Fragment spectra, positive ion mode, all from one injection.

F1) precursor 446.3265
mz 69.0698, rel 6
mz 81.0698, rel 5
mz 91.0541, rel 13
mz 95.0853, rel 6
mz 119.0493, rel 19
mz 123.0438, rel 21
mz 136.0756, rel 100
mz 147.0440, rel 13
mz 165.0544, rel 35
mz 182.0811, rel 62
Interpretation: Composition C27H44NO4+; not identified further. Retention time: 8.5 min.
Assigned peaks: m/z 69.0698 C5H9+; m/z 81.0698 C6H9+; m/z 91.0541 C7H7+; m/z 95.0853 C7H11+; m/z 119.0493 C8H7O+; m/z 123.0438 C7H7O2+; m/z 136.0756 C8H10NO+; m/z 147.0440 C9H7O2+; m/z 165.0544 C9H9O3+; m/z 182.0811 C9H12NO3+

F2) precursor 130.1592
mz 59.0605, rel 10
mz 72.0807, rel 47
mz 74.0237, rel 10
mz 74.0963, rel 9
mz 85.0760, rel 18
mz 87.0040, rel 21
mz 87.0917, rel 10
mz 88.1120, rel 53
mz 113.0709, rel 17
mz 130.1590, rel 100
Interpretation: Composition C8H20N+; not identified further. Likely class: Organonitrogen compounds. May be an in-source fragment. Retention time: 8.6 min.
Assigned peaks: m/z 72.0807 C4H10N+ (loss of C4H10); m/z 74.0963 C4H12N+ (loss of C4H8); m/z 88.1120 C5H14N+ (loss of C3H6); m/z 130.1590 C8H20N+ precursor

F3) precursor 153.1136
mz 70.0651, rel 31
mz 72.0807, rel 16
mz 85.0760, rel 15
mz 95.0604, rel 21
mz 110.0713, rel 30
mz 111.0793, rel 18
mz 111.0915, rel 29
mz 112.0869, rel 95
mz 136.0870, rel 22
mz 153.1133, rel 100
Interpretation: Composition C7H13N4+; not identified further. Retention time: 8.6 min.
Assigned peaks: m/z 70.0651 C4H8N+ (loss of C3H5N3); m/z 72.0807 C4H10N+ (loss of C3H3N3); m/z 85.0760 C4H9N2+ (loss of C3H4N2); m/z 95.0604 C5H7N2+ (loss of C2H6N2); m/z 110.0713 C5H8N3+ (loss of C2H5N); m/z 111.0915 C6H11N2+ (loss of CH2N2); m/z 112.0869 C5H10N3+ (loss of C2H3N); m/z 136.0870 C7H10N3+ (loss of NH3); m/z 153.1133 C7H13N4+ precursor

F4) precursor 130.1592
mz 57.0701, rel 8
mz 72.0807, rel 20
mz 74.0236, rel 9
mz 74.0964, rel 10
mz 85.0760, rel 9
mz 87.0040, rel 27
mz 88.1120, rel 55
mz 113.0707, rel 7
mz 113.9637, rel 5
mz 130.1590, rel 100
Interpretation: Composition C8H20N+; not identified further. Retention time: 8.5 min.
Assigned peaks: m/z 57.0701 C4H9+ (loss of C4H11N); m/z 72.0807 C4H10N+ (loss of C4H10); m/z 74.0964 C4H12N+ (loss of C4H8); m/z 88.1120 C5H14N+ (loss of C3H6); m/z 130.1590 C8H20N+ precursor

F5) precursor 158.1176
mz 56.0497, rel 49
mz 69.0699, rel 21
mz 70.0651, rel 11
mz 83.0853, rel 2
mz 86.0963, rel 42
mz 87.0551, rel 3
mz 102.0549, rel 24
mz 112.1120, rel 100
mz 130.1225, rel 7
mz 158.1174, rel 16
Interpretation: C8H16NO2+; most likely C8H15NO2 as [M+H]+. No structure assigned. Likely class: Carboxylic acids and derivatives. Retention time: 8.6 min.
Chance of each structure for C8H15NO2 [M+H]+: 2-(ethenylamino)-4-methylpentanoic acid, C=CNC(CC(C)C)C(=O)O (13%); 2-methyl-4-(2-methylpropyl)-1,3-oxazolidin-5-one, CC(C)CC1NC(C)OC1=O (4%); not listed (83%)
Assigned peaks: m/z 56.0497 C3H6N+; m/z 69.0699 C5H9+ (loss of C3H7NO2); m/z 70.0651 C4H8N+ (loss of C4H8O2); m/z 86.0963 C5H12N+ (loss of C3H4O2); m/z 102.0549 C4H8NO2+ (loss of C4H8); m/z 112.1120 C7H14N+ (loss of CH2O2); m/z 130.1225 C7H16NO+ (loss of CO); m/z 158.1174 C8H16NO2+ precursor

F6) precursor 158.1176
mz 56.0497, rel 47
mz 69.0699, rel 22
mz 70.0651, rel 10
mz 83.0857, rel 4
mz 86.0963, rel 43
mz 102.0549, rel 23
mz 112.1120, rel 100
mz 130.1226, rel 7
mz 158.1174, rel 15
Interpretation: C8H16NO2+; most likely C8H15NO2 as [M+H]+. No structure assigned. Retention time: 8.5 min.
Chance of each structure for C8H15NO2 [M+H]+: 2-(ethenylamino)-4-methylpentanoic acid, C=CNC(CC(C)C)C(=O)O (13%); 2-methyl-4-(2-methylpropyl)-1,3-oxazolidin-5-one, CC(C)CC1NC(C)OC1=O (4%); not listed (83%)
Assigned peaks: m/z 56.0497 C3H6N+; m/z 69.0699 C5H9+ (loss of C3H7NO2); m/z 70.0651 C4H8N+ (loss of C4H8O2); m/z 86.0963 C5H12N+ (loss of C3H4O2); m/z 102.0549 C4H8NO2+ (loss of C4H8); m/z 112.1120 C7H14N+ (loss of CH2O2); m/z 130.1226 C7H16NO+ (loss of CO); m/z 158.1174 C8H16NO2+ precursor

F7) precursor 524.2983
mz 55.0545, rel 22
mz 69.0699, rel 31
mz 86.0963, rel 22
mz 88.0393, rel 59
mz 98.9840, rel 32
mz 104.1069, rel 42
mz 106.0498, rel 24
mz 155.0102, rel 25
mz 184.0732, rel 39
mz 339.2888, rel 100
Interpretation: Lipid LPS 18:1 (C24H46NO9P, [M+H]+); chains and positions are not fixed. Retention time: 8.6 min.
Assigned peaks: m/z 55.0545 C4H7+; m/z 69.0699 C5H9+; m/z 86.0963 C5H12N+; m/z 88.0393 C3H6NO2+; m/z 98.9840 H4O4P+; m/z 104.1069 C5H14NO+; m/z 106.0498 C3H8NO3+; m/z 155.0102 C3H8O5P+; m/z 184.0732 C5H15NO4P+; m/z 339.2888 C21H39O3+

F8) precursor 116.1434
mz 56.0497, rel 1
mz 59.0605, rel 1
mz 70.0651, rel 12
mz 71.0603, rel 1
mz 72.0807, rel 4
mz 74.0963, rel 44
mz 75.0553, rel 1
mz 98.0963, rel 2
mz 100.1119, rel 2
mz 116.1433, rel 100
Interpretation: C7H18N+; most likely C7H17N as [M+H]+. No structure assigned. Retention time: 8.6 min.
Chance of each structure for C7H17N [M+H]+: N,N-diethylpropan-2-amine, CCN(CC)C(C)C (10%); CCCN(CC)CC (6%); not listed (84%)
Assigned peaks: m/z 72.0807 C4H10N+ (loss of C3H8); m/z 74.0963 C4H12N+ (loss of C3H6); m/z 100.1119 C6H14N+ (loss of CH4); m/z 116.1433 C7H18N+ precursor

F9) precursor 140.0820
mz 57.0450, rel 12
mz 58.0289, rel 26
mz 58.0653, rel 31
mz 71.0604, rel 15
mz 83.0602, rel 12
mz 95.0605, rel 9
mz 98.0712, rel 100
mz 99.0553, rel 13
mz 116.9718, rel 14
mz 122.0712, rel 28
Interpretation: C6H10N3O+; most likely C6H9N3O as [M+H]+. No structure assigned. Retention time: 8.6 min.
Assigned peaks: m/z 57.0450 C2H5N2+ (loss of C4H5NO); m/z 58.0289 C2H4NO+ (loss of C4H6N2); m/z 58.0653 C3H8N+ (loss of C3H2N2O); m/z 71.0604 C3H7N2+ (loss of C3H3NO); m/z 83.0602 C4H7N2+ (loss of C2H3NO); m/z 95.0605 C5H7N2+ (loss of CH3NO); m/z 98.0712 C4H8N3+ (loss of C2H2O); m/z 99.0553 C4H7N2O+ (loss of C2H3N); m/z 122.0712 C6H8N3+ (loss of H2O)

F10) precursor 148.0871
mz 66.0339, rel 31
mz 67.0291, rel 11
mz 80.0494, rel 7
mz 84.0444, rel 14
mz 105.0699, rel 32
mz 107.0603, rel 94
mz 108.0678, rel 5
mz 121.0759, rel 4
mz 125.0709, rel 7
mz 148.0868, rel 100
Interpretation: Composition C8H10N3+; not identified further. Retention time: 8.6 min.
Assigned peaks: m/z 66.0339 C4H4N+ (loss of C4H6N2); m/z 67.0291 C3H3N2+ (loss of C5H7N); m/z 80.0494 C5H6N+ (loss of C3H4N2); m/z 107.0603 C6H7N2+ (loss of C2H3N); m/z 121.0759 C7H9N2+ (loss of HCN); m/z 148.0868 C8H10N3+ precursor

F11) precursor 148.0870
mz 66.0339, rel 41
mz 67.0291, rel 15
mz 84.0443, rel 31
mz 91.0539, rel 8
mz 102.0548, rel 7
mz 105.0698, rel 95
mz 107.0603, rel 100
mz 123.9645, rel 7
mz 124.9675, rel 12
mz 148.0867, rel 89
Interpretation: Composition C8H10N3+; not identified further. Retention time: 8.5 min.
Assigned peaks: m/z 66.0339 C4H4N+ (loss of C4H6N2); m/z 67.0291 C3H3N2+ (loss of C5H7N); m/z 91.0539 C7H7+ (loss of CH3N3); m/z 107.0603 C6H7N2+ (loss of C2H3N); m/z 148.0867 C8H10N3+ precursor

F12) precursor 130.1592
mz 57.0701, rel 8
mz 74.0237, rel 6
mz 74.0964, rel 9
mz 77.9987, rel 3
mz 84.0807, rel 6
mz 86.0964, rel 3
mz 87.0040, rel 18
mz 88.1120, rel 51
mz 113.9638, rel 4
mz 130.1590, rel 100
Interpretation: Composition C8H20N+; not identified further. May be an in-source fragment. Retention time: 8.6 min.
Assigned peaks: m/z 57.0701 C4H9+ (loss of C4H11N); m/z 74.0964 C4H12N+ (loss of C4H8); m/z 86.0964 C5H12N+ (loss of C3H8); m/z 88.1120 C5H14N+ (loss of C3H6); m/z 130.1590 C8H20N+ precursor

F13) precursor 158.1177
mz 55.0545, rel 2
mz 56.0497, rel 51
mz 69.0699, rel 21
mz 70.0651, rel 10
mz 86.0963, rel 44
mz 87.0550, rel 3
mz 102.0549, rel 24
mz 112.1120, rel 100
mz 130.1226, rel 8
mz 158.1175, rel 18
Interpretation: C8H16NO2+; most likely C8H15NO2 as [M+H]+. No structure assigned. Retention time: 8.5 min.
Chance of each structure for C8H15NO2 [M+H]+: 2-(ethenylamino)-4-methylpentanoic acid, C=CNC(CC(C)C)C(=O)O (13%); 2-methyl-4-(2-methylpropyl)-1,3-oxazolidin-5-one, CC(C)CC1NC(C)OC1=O (4%); not listed (83%)
Assigned peaks: m/z 56.0497 C3H6N+; m/z 69.0699 C5H9+ (loss of C3H7NO2); m/z 70.0651 C4H8N+ (loss of C4H8O2); m/z 86.0963 C5H12N+ (loss of C3H4O2); m/z 102.0549 C4H8NO2+ (loss of C4H8); m/z 112.1120 C7H14N+ (loss of CH2O2); m/z 130.1226 C7H16NO+ (loss of CO); m/z 158.1175 C8H16NO2+ precursor

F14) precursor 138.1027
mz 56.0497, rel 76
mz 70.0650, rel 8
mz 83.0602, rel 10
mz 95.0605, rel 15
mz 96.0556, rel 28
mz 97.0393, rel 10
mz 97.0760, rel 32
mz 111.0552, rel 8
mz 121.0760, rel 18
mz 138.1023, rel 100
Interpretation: Composition C7H12N3+; not identified further. Retention time: 8.6 min.
Assigned peaks: m/z 56.0497 C3H6N+ (loss of C4H6N2); m/z 70.0650 C4H8N+ (loss of C3H4N2); m/z 83.0602 C4H7N2+ (loss of C3H5N); m/z 95.0605 C5H7N2+ (loss of C2H5N); m/z 96.0556 C4H6N3+ (loss of C3H6); m/z 97.0760 C5H9N2+ (loss of C2H3N); m/z 121.0760 C7H9N2+ (loss of NH3); m/z 138.1023 C7H12N3+ precursor

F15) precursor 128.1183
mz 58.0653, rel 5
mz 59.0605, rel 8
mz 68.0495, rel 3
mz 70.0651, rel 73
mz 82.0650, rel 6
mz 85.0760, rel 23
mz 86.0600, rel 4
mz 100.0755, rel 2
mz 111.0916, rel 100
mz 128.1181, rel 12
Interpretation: C6H14N3+; most likely C6H13N3 as [M+H]+. No structure assigned. Retention time: 8.5 min.
Chance of each structure for C6H13N3 [M+H]+: 2-(2-methyl-4,5-dihydroimidazol-1-yl)ethanamine, CC1=NCCN1CCN (23%); (2-methyl-1,4,5,6-tetrahydropyrimidin-6-yl)methanamine, CC1=NCCC(CN)N1 (6%); 2,6-dimethyl-1,4,5,6-tetrahydropyrimidin-4-amine, CC1=NC(N)CC(C)N1 (4%); not listed (67%)
Assigned peaks: m/z 58.0653 C3H8N+ (loss of C3H6N2); m/z 59.0605 C2H7N2+ (loss of C4H7N); m/z 70.0651 C4H8N+ (loss of C2H6N2); m/z 82.0650 C5H8N+ (loss of CH6N2); m/z 85.0760 C4H9N2+ (loss of C2H5N); m/z 111.0916 C6H11N2+ (loss of NH3); m/z 128.1181 C6H14N3+ precursor

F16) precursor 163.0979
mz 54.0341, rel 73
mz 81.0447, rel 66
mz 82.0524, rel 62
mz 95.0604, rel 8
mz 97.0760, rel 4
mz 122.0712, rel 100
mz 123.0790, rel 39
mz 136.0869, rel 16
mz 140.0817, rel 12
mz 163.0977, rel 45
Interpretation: Composition C8H11N4+; not identified further. Retention time: 8.6 min.
Assigned peaks: m/z 54.0341 C3H4N+; m/z 81.0447 C4H5N2+ (loss of C4H6N2); m/z 95.0604 C5H7N2+ (loss of C3H4N2); m/z 97.0760 C5H9N2+ (loss of C3H2N2); m/z 122.0712 C6H8N3+ (loss of C2H3N); m/z 123.0790 C6H9N3+•; m/z 136.0869 C7H10N3+ (loss of HCN); m/z 163.0977 C8H11N4+ precursor

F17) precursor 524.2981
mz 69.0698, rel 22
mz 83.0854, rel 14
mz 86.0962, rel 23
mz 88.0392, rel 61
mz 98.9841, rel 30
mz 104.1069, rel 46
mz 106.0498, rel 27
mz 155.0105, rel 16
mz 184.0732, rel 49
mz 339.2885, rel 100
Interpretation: Lipid LPS 18:1 (C24H46NO9P, [M+H]+); chains and positions are not fixed. Retention time: 8.5 min.
Assigned peaks: m/z 69.0698 C5H9+; m/z 83.0854 C6H11+; m/z 86.0962 C5H12N+; m/z 88.0392 C3H6NO2+; m/z 98.9841 H4O4P+; m/z 104.1069 C5H14NO+; m/z 106.0498 C3H8NO3+; m/z 155.0105 C3H8O5P+; m/z 184.0732 C5H15NO4P+; m/z 339.2885 C21H39O3+

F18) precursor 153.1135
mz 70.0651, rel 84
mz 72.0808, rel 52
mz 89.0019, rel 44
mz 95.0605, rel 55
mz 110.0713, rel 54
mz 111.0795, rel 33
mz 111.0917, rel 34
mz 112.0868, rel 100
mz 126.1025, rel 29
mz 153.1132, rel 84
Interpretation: Composition C7H13N4+; not identified further. Retention time: 8.5 min.
Assigned peaks: m/z 70.0651 C4H8N+ (loss of C3H5N3); m/z 72.0808 C4H10N+ (loss of C3H3N3); m/z 95.0605 C5H7N2+ (loss of C2H6N2); m/z 110.0713 C5H8N3+ (loss of C2H5N); m/z 111.0917 C6H11N2+ (loss of CH2N2); m/z 112.0868 C5H10N3+ (loss of C2H3N); m/z 126.1025 C6H12N3+ (loss of HCN); m/z 153.1132 C7H13N4+ precursor

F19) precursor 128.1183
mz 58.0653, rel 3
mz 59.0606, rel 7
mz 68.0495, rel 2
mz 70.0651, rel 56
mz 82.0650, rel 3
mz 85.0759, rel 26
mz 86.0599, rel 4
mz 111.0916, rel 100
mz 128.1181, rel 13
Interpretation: C6H14N3+; most likely C6H13N3 as [M+H]+. No structure assigned. Retention time: 8.6 min.
Chance of each structure for C6H13N3 [M+H]+: 2-(2-methyl-4,5-dihydroimidazol-1-yl)ethanamine, CC1=NCCN1CCN (23%); (2-methyl-1,4,5,6-tetrahydropyrimidin-6-yl)methanamine, CC1=NCCC(CN)N1 (6%); 2,6-dimethyl-1,4,5,6-tetrahydropyrimidin-4-amine, CC1=NC(N)CC(C)N1 (4%); not listed (67%)
Assigned peaks: m/z 59.0606 C2H7N2+ (loss of C4H7N); m/z 70.0651 C4H8N+ (loss of C2H6N2); m/z 85.0759 C4H9N2+ (loss of C2H5N); m/z 111.0916 C6H11N2+ (loss of NH3); m/z 128.1181 C6H14N3+ precursor

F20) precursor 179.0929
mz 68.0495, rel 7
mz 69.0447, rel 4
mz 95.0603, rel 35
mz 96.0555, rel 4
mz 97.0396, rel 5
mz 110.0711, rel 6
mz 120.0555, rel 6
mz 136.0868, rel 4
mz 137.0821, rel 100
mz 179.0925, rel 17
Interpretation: Composition C8H11N4O+; not identified further. Retention time: 8.6 min.
Assigned peaks: m/z 68.0495 C4H6N+; m/z 69.0447 C3H5N2+; m/z 95.0603 C5H7N2+ (loss of C3H4N2O); m/z 96.0555 C4H6N3+ (loss of C4H5NO); m/z 97.0396 C4H5N2O+ (loss of C4H6N2); m/z 110.0711 C5H8N3+ (loss of C3H3NO); m/z 120.0555 C6H6N3+ (loss of C2H5NO); m/z 137.0821 C6H9N4+ (loss of C2H2O); m/z 179.0925 C8H11N4O+ precursor

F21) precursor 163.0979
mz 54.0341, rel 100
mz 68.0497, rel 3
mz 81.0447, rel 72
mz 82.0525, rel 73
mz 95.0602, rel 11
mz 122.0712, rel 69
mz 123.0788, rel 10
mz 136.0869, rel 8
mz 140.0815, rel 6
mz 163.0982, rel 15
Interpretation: Composition C8H11N4+; not identified further. Retention time: 8.5 min.
Assigned peaks: m/z 54.0341 C3H4N+; m/z 81.0447 C4H5N2+ (loss of C4H6N2); m/z 95.0602 C5H7N2+ (loss of C3H4N2); m/z 122.0712 C6H8N3+ (loss of C2H3N); m/z 123.0788 C6H9N3+•; m/z 136.0869 C7H10N3+ (loss of HCN); m/z 163.0982 C8H11N4+ precursor

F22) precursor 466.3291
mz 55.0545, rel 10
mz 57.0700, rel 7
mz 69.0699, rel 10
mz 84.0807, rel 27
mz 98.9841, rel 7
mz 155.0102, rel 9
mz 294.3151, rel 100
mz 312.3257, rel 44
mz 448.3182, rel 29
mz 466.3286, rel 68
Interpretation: C23H49NO6P+; most likely C23H48NO6P as [M+H]+. No structure assigned. Likely class: Glycerophospholipids. Retention time: 8.5 min.
Assigned peaks: m/z 55.0545 C4H7+; m/z 57.0700 C4H9+; m/z 69.0699 C5H9+; m/z 84.0807 C5H10N+; m/z 98.9841 H4O4P+; m/z 155.0102 C3H8O5P+; m/z 294.3151 C20H40N+; m/z 312.3257 C20H42NO+; m/z 448.3182 C23H47NO5P+ (loss of H2O); m/z 466.3286 C23H49NO6P+ precursor

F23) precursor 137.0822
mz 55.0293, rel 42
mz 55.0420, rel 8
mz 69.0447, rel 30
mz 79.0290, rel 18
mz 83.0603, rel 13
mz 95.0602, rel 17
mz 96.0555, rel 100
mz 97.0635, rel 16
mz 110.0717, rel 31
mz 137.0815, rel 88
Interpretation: Composition C6H9N4+; not identified further. Retention time: 8.5 min.
Assigned peaks: m/z 55.0293 C2H3N2+ (loss of C4H6N2); m/z 69.0447 C3H5N2+ (loss of C3H4N2); m/z 79.0290 C4H3N2+ (loss of C2H6N2); m/z 83.0603 C4H7N2+ (loss of C2H2N2); m/z 95.0602 C5H7N2+ (loss of CH2N2); m/z 96.0555 C4H6N3+ (loss of C2H3N); m/z 110.0717 C5H8N3+ (loss of HCN); m/z 137.0815 C6H9N4+ precursor

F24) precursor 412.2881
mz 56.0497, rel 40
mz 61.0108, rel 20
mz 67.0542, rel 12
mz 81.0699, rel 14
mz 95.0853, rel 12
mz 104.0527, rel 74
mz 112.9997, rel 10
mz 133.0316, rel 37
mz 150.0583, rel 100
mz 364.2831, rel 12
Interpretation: C23H41NO3S, seen as [M+H]+: FA 18:2 amide of methionine. Retention time: 8.5 min.
Assigned peaks: m/z 56.0497 C3H6N+; m/z 61.0108 C2H5S+; m/z 67.0542 C5H7+; m/z 81.0699 C6H9+; m/z 95.0853 C7H11+; m/z 104.0527 C4H10NS+; m/z 133.0316 C5H9O2S+; m/z 150.0583 C5H12NO2S+; m/z 364.2831 C22H38NO3+ (loss of CH4S)

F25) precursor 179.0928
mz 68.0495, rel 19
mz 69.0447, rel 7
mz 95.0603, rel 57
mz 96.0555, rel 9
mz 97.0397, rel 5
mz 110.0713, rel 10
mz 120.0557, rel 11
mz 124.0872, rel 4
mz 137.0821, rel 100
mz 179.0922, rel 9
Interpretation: Composition C8H11N4O+; not identified further. Retention time: 8.5 min.
Assigned peaks: m/z 68.0495 C4H6N+; m/z 69.0447 C3H5N2+; m/z 95.0603 C5H7N2+ (loss of C3H4N2O); m/z 96.0555 C4H6N3+ (loss of C4H5NO); m/z 97.0397 C4H5N2O+ (loss of C4H6N2); m/z 110.0713 C5H8N3+ (loss of C3H3NO); m/z 120.0557 C6H6N3+ (loss of C2H5NO); m/z 124.0872 C6H10N3+ (loss of C2HNO); m/z 137.0821 C6H9N4+ (loss of C2H2O); m/z 179.0922 C8H11N4O+ precursor

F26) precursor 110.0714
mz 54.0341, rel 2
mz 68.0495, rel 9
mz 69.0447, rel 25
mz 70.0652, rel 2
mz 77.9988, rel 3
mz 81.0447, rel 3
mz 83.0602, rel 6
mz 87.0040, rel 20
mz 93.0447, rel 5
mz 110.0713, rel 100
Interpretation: Composition C5H8N3+; not identified further. Retention time: 8.6 min.
Assigned peaks: m/z 54.0341 C3H4N+ (loss of C2H4N2); m/z 68.0495 C4H6N+ (loss of CH2N2); m/z 69.0447 C3H5N2+ (loss of C2H3N); m/z 70.0652 C4H8N+ (loss of CN2); m/z 81.0447 C4H5N2+ (loss of CH3N); m/z 83.0602 C4H7N2+ (loss of HCN); m/z 93.0447 C5H5N2+ (loss of NH3); m/z 110.0713 C5H8N3+ precursor

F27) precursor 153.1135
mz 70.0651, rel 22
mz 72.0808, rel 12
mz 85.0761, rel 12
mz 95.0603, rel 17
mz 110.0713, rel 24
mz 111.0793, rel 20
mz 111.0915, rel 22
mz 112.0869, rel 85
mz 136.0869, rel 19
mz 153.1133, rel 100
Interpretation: Composition C7H13N4+; not identified further. Retention time: 8.6 min.
Assigned peaks: m/z 70.0651 C4H8N+ (loss of C3H5N3); m/z 72.0808 C4H10N+ (loss of C3H3N3); m/z 85.0761 C4H9N2+ (loss of C3H4N2); m/z 95.0603 C5H7N2+ (loss of C2H6N2); m/z 110.0713 C5H8N3+ (loss of C2H5N); m/z 111.0915 C6H11N2+ (loss of CH2N2); m/z 112.0869 C5H10N3+ (loss of C2H3N); m/z 136.0869 C7H10N3+ (loss of NH3); m/z 153.1133 C7H13N4+ precursor

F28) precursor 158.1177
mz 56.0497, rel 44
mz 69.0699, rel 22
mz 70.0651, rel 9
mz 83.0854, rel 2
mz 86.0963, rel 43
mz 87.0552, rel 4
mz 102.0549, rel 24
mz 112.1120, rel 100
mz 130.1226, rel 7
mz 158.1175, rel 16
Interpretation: C8H16NO2+; most likely C8H15NO2 as [M+H]+. No structure assigned. Retention time: 8.6 min.
Chance of each structure for C8H15NO2 [M+H]+: 2-(ethenylamino)-4-methylpentanoic acid, C=CNC(CC(C)C)C(=O)O (13%); 2-methyl-4-(2-methylpropyl)-1,3-oxazolidin-5-one, CC(C)CC1NC(C)OC1=O (4%); not listed (83%)
Assigned peaks: m/z 56.0497 C3H6N+; m/z 69.0699 C5H9+ (loss of C3H7NO2); m/z 70.0651 C4H8N+ (loss of C4H8O2); m/z 86.0963 C5H12N+ (loss of C3H4O2); m/z 102.0549 C4H8NO2+ (loss of C4H8); m/z 112.1120 C7H14N+ (loss of CH2O2); m/z 130.1226 C7H16NO+ (loss of CO); m/z 158.1175 C8H16NO2+ precursor

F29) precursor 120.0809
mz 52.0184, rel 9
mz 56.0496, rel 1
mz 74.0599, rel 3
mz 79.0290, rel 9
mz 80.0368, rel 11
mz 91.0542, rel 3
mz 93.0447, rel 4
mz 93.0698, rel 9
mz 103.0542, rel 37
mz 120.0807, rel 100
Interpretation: Composition C8H10N+; not identified further. Retention time: 8.7 min.
Assigned peaks: m/z 52.0184 C3H2N+ (loss of C5H8); m/z 91.0542 C7H7+ (loss of CH3N); m/z 93.0698 C7H9+ (loss of HCN); m/z 103.0542 C8H7+ (loss of NH3); m/z 120.0807 C8H10N+ precursor

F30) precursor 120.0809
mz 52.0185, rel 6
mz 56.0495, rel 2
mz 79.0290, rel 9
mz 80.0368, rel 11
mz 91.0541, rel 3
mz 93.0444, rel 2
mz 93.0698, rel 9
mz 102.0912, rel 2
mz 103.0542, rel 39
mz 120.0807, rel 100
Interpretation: Composition C8H10N+; not identified further. May be an in-source fragment. Retention time: 8.5 min.
Assigned peaks: m/z 52.0185 C3H2N+ (loss of C5H8); m/z 56.0495 C3H6N+ (loss of C5H4); m/z 91.0541 C7H7+ (loss of CH3N); m/z 93.0698 C7H9+ (loss of HCN); m/z 103.0542 C8H7+ (loss of NH3); m/z 120.0807 C8H10N+ precursor

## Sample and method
Species: Mus musculus
Acquired on: Q Exactive
Project: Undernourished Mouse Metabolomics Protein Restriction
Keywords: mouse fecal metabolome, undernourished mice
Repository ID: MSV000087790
